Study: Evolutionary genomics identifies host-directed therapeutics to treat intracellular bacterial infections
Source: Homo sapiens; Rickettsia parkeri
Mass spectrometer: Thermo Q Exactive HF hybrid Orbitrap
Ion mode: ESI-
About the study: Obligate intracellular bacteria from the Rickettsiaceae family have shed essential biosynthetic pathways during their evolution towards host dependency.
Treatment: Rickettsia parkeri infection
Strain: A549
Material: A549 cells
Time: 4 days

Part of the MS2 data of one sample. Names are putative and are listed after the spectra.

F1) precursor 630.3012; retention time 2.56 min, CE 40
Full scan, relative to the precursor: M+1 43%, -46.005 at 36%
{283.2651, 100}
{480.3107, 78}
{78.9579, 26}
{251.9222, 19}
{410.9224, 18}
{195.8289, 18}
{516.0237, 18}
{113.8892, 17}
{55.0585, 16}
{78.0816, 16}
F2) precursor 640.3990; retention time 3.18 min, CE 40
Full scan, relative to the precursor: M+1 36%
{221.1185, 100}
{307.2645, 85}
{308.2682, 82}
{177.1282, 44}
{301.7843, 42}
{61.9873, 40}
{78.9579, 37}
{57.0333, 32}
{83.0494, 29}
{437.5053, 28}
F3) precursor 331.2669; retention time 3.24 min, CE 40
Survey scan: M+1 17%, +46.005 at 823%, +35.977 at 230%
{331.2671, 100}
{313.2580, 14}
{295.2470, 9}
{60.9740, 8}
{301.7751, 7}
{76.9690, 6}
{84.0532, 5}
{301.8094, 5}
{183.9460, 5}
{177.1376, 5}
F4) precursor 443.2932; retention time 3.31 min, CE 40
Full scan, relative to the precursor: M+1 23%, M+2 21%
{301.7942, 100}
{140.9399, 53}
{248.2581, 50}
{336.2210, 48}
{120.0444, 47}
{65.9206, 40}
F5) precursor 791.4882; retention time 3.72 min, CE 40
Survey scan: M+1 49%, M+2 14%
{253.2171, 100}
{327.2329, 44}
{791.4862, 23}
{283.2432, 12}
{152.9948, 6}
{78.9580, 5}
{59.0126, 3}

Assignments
F1 (630.3012): Not annotated.
F2 (640.3990): Unassigned.
F3 (331.2669): No annotation.
F4 (443.2932): Unassigned.
F5 (791.4882): phosphatidylglycerol (or its isomer BMP); PG 16:1_22:6; C44H73O10P; [M-H]-.
Annotated peaks: 78.9580: O3P- | 152.9948: C3H6O5P- | 253.2171: C16H29O2- | 283.2432: C21H31- | 327.2329: C22H31O2- | 791.4862: C44H72O10P- (precursor)
